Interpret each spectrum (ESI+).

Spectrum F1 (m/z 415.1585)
82.874 16
127.001 17
167.031 105 C6H8NaO4+
167.104 24
185.043 63 C6H10NaO5+
227.053 190 C8H12NaO6+
271.043 663 C9H12NaO8+
289.052 21
292.743 18
301.682 21
329.158 28 C14H26NaO7+
332.687 21
371.169 244 C16H28NaO8+
415.158 999 C17H28NaO10+ (precursor)
Assignment: Likely formula C17H28O10 ([M+Na]+, ion C17H28NaO10+). Confidence 0.94. It comes off at 3.4 min.
Chance of each structure for C17H28O10 [M+Na]+: CCCCCCCC(=O)OC1OC(COC(=O)CC(=O)O)C(O)C(O)C1O (in silico) (0.19); other (0.81)

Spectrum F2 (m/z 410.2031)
81.034 187 C5H5O+
85.029 897 C4H5O2+
87.008 264 C3H3O3+
97.029 648 C5H5O2+
99.044 205 C5H7O2+
105.018 624 C3H5O4+
108.044 146
109.029 378 C6H5O2+
126.055 86
127.039 999 C6H7O3+
145.050 424 C6H9O4+
159.029 314 C6H7O5+
231.050 168
248.075 50 C9H14NO7+
Assignment: Likely formula C17H28O10 ([M+NH4]+, ion C17H32NO10+). Confidence 0.91. It comes off at 3.4 min.
Chance of each structure for C17H28O10 [M+NH4]+: CCCCCCCC(=O)OC1OC(COC(=O)CC(=O)O)C(O)C(O)C1O (in silico) (0.19); other (0.81)

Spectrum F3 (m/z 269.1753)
81.070 167 C6H9+
85.029 999 C4H5O2+
93.070 181 C7H9+
95.086 103 C7H11+
107.086 126 C8H11+
109.101 132 C8H13+
119.086 143 C9H11+
133.101 54 C10H13+
135.117 258 C10H15+
137.096 58 C9H13O+
149.133 249 C11H17+
153.127 178 C10H17O+
195.138 311 C12H19O2+
269.175 300 C15H25O4+ (precursor)
Assignment: The ion is C15H25O4+. Confidence 0.99. It comes off at 3.5 min.

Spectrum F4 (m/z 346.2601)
81.070 189 C6H9+
93.070 125 C7H9+
95.086 136 C7H11+
107.086 216 C8H11+
109.101 401 C8H13+
125.096 133 C8H13O+
133.102 144 C10H13+
149.133 134 C11H17+
155.107 339 C9H15O2+
173.118 999 C9H17O3+
189.113 135 C9H17O4+
195.138 208
213.149 110 C12H21O3+
275.201 491 C18H27O2+
Assignment: Likely formula C18H32O5 ([M+NH4]+, ion C18H36NO5+). Confidence 0.99. It comes off at 3.6 min.

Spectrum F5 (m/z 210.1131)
122.097 999 C8H12N+
150.091 53 C9H12NO+
182.118 235 C10H16NO2+
210.113 136 C11H16NO3+ (precursor)
Assignment: Likely formula C11H15NO3 ([M+H]+, ion C11H16NO3+). Confidence 1.00. It comes off at 3.6 min.
Chance of each structure for C11H15NO3 [M+H]+: methyl 2-(3-formyl-2,5-dimethylpyrrol-1-yl)propanoate, COC(=O)C(C)n1c(C)cc(C=O)c1C (0.11); 2-(5-formyl-2,4-dimethyl-1H-pyrrol-3-yl)ethyl acetate, CC(=O)OCCc1c(C)[nH]c(C=O)c1C (0.03); other (0.86)

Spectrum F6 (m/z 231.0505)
81.034 938 C5H5O+
83.013 36
85.029 999 C4H5O2+
87.008 505 C3H3O3+
97.029 492 C5H5O2+
99.044 455 C5H7O2+
105.018 133 C3H5O4+
109.029 538 C6H5O2+
127.039 840 C6H7O3+
137.955 31
213.040 129 C9H9O6+
231.050 130 C9H11O7+ (precursor)
Assignment: The ion is C9H11O7+. Confidence 0.99. It comes off at 3.6 min.

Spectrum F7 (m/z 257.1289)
184.112 86 C13H14N+
195.013 64
197.083 39
200.094 108 C12H12N2O+•
201.102 59 C12H13N2O+
201.139 142 C13H17N2+
212.108 206 C14H14NO+
213.066 72 C12H9N2O2+
228.090 363 C13H12N2O2+•
229.098 363 C13H13N2O2+
229.134 768 C14H17N2O+
241.098 86 C14H13N2O2+
242.105 407 C14H14N2O2+•
257.129 999 C15H17N2O2+ (precursor)
Assignment: The ion is C15H17N2O2+. Confidence 1.00. It comes off at 3.6 min.

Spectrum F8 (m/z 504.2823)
81.070 364 C6H9+
85.028 488 C4H5O2+
95.086 696 C7H11+
105.070 503 C8H9+
107.086 429 C8H11+
109.101 999 C8H13+
119.086 454 C9H11+
121.101 379 C9H13+
123.117 283 C9H15+
127.039 460 C6H7O3+
133.101 378 C10H13+
147.117 665 C11H15+
161.133 280 C12H17+
203.180 862 C15H23+
Assignment: Likely formula C24H38O10 ([M+NH4]+, ion C24H42NO10+). Confidence 0.99. It comes off at 3.6 min.

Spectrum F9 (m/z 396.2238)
81.034 118 C5H5O+
85.029 949 C4H5O2+
87.008 339 C3H3O3+
97.029 391 C5H5O2+
99.044 193 C5H7O2+
105.018 962 C3H5O4+
109.029 367 C6H5O2+
127.039 999 C6H7O3+
129.018 21
145.050 443 C6H9O4+
159.029 186 C6H7O5+
189.040 31
231.051 293
249.061 30
Assignment: Likely formula C17H30O9 ([M+NH4]+, ion C17H34NO9+). Confidence 1.00. It comes off at 3.6 min.
Chance of each structure for C17H30O9 [M+NH4]+: CCCCCCCCOC1OC(COC(=O)CC(=O)O)C(O)C(O)C1O (in silico) (0.17); other (0.83)

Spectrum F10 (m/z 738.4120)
95.049 233 C6H7O+
97.065 165 C6H9O+
111.081 112 C7H11O+
145.102 173 C11H13+
161.097 167 C11H13O+
173.096 234
187.112 240 C13H15O+
189.128 165 C13H17O+
205.122 164
215.107 362
233.118 214
463.285 392
481.296 999 C30H41O5+
499.306 193
Assignment: [M+NH4]+ of C38H56O13. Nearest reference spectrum Cucurbitacin B 2-O-beta-D-glucoside, CC(=O)OC(C)(C)C=CC(=O)C(C)(O)C1C(O)CC2(C)C3CC=C4C(CC(OC5OC(CO)C(O)C(O)C5O)C(=O)C4(C)C)C3(C)C(=O)CC12C; the fit is partial, so an isomer is as likely. It comes off at 3.7 min.

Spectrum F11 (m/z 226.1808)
81.070 287 C6H9+
83.086 245 C6H11+
84.960 217
93.070 115 C7H9+
95.086 259 C7H11+
97.101 167 C7H13+
107.086 185 C8H11+
121.101 187 C9H13+
143.997 120
162.008 291
163.148 379 C12H19+
180.175 786 C12H22N+
181.159 138 C12H21O+
226.181 999 C13H24NO2+ (precursor)
Assignment: The ion is C13H24NO2+. Confidence 1.00. It comes off at 3.7 min.
Chance of each structure: 13-amino-13-oxotridecanoic acid, NC(=O)CCCCCCCCCCCC(=O)O as [M+H-H2O]+ (in silico) (0.07); 12-cyanododecanoic acid, N#CCCCCCCCCCCCC(=O)O as [M+H]+ (0.04); other (0.89)

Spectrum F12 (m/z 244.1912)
81.070 98 C6H9+
83.086 89 C6H11+
93.070 34
95.086 81 C7H11+
97.101 59 C7H13+
107.086 69 C8H11+
121.101 70 C9H13+
163.148 164 C12H19+
173.133 54 C13H17+
180.175 350 C12H22N+
181.159 60 C12H21O+
198.186 52 C12H24NO+
208.170 62 C13H22NO+
226.181 999 C13H24NO2+
Assignment: Likely formula C13H25NO3 ([M+H]+, ion C13H26NO3+). Confidence 0.99. It comes off at 3.7 min.
Chance of each structure for C13H25NO3 [M+H]+: 13-amino-13-oxotridecanoic acid, NC(=O)CCCCCCCCCCCC(=O)O (in silico) (0.21); other (0.79)

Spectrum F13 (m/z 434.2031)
81.034 187 C5H5O+
85.029 874 C4H5O2+
87.008 296 C3H3O3+
97.029 799 C5H5O2+
99.044 158 C5H7O2+
105.018 602 C3H5O4+
109.028 366 C6H5O2+
123.117 463 C9H15+
127.039 999 C6H7O3+
145.050 455 C6H9O4+
151.112 653 C10H15O+
159.029 190 C6H7O5+
231.051 132 C9H11O7+
399.164 79 C19H27O9+
Assignment: Likely formula C19H28O10 ([M+NH4]+, ion C19H32NO10+). Confidence 1.00. It comes off at 3.7 min.

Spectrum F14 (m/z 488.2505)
81.034 150 C5H5O+
85.029 999 C4H5O2+
87.008 273 C3H3O3+
97.029 411 C5H5O2+
99.044 157 C5H7O2+
105.018 579 C3H5O4+
108.045 118
109.029 376 C6H5O2+
127.039 936 C6H7O3+
145.050 350 C6H9O4+
159.029 289 C6H7O5+
167.107 109 C10H15O2+
231.050 238 C9H11O7+
248.077 67 C9H14NO7+
Assignment: Likely formula C23H34O10 ([M+NH4]+, ion C23H38NO10+). Confidence 0.90. It comes off at 3.8 min.
Chance of each structure for C23H34O10 [M+NH4]+: CC(C)(C)c1cc(OC2OC(COC(=O)CC(=O)O)C(O)C(O)C2O)cc(C(C)(C)C)c1O (in silico) (0.10); other (0.90)

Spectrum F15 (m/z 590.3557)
81.070 427 C6H9+
85.029 205 C4H5O2+
93.070 366 C7H9+
95.086 351 C7H11+
107.086 367 C8H11+
109.101 999 C8H13+
119.086 210 C9H11+
121.102 417 C9H13+
127.039 233 C6H7O3+
127.112 448 C8H15O+
135.117 330 C10H15+
149.133 566 C11H17+
187.148 410 C14H19+
203.180 346 C15H23+
Assignment: Likely formula C29H48O11 ([M+NH4]+, ion C29H52NO11+). Confidence 0.81. It comes off at 4.0 min.

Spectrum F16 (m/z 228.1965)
81.070 468 C6H9+
83.086 385 C6H11+
93.070 111 C7H9+
95.086 999 C7H11+
97.101 313 C7H13+
109.101 755 C8H13+
119.086 202 C9H11+
133.101 221 C10H13+
147.117 137 C11H15+
151.148 118 C11H19+
175.148 743 C13H19+
193.159 240 C13H21O+
211.169 133 C13H23O2+
228.195 120 C13H26NO2+ (precursor)
Assignment: The ion is C13H26NO2+. Class: Fatty Acyls. Confidence 1.00. It comes off at 4.1 min.

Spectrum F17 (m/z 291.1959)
83.086 108 C6H11+
95.086 144 C7H11+
107.049 168 C7H7O+
107.086 105 C8H11+
111.081 334 C7H11O+
123.081 185 C8H11O+
151.076 999 C9H11O2+
173.132 138 C13H17+
189.128 300 C13H17O+
191.143 347 C13H19O+
197.118 178 C11H17O3+
207.138 821 C13H19O2+
233.154 964 C15H21O2+
291.195 503 C18H27O3+ (precursor)
Assignment: The ion is C18H27O3+. Confidence 0.99. It comes off at 4.1 min.

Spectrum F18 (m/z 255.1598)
95.086 58 C7H11+
109.101 203 C8H13+
111.081 37
125.096 46 C8H13O+
135.081 42 C9H11O+
137.096 67 C9H13O+
139.075 128 C8H11O2+
149.133 119 C11H17+
151.148 132 C11H19+
167.143 94 C11H19O+
191.143 48 C13H19O+
193.159 41 C13H21O+
195.138 999 C12H19O2+
255.159 87 C14H23O4+ (precursor)
Assignment: Likely formula C14H22O4 ([M+H]+, ion C14H23O4+). Confidence 0.91. It comes off at 4.1 min.

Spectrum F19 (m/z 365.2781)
126.053 525 C4H9NNaO2+
240.232 339 C15H30NO+
262.186 19
262.214 476 C15H29NNaO+
307.272 632 C17H36N2NaO+
365.277 999 C19H38N2NaO3+ (precursor)
Assignment: [M+Na]+ of C19H38N2O3: Lauramidopropyl betaine, CCCCCCCCCCCC(=O)NCCC[N+](C)(C)CC(=O)[O-], or an isomer much like it. Confidence 0.94. It comes off at 4.2 min.
Chance of each structure for C19H38N2O3 [M+Na]+: Lauramidopropyl betaine, CCCCCCCCCCCC(=O)NCCC[N+](C)(C)CC(=O)[O-] (0.94); other (0.06)

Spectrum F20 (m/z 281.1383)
81.034 39
83.049 102 C5H7O+
85.029 107 C4H5O2+
87.044 22
91.039 56 C3H7O3+
91.054 29
99.044 27
105.070 28
107.086 612 C8H11+
111.044 87 C6H7O2+
119.086 79 C9H11+
129.055 86 C6H9O3+
135.080 999 C9H11O+
147.065 68 C6H11O4+
Assignment: The ion is C15H21O5+. Confidence 0.99. It comes off at 4.8 min.
Chance of each structure for C15H22O6 [M+H-H2O]+: Cc1ccc(C2OC(CO)C(O)C(C(O)CO)O2)cc1C (0.09); Cc1ccc(C2OCC(O)C(C(O)C(O)CO)O2)c(C)c1 (0.05); other (0.86)

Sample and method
Organism: Cucumis melo (melon)
Mass spectrometer: Q Exactive
Material: leaves
Treatment: Bacillus subtilis triple mutant alone
Time: 5 days
Project: bacterized leaves
Accession: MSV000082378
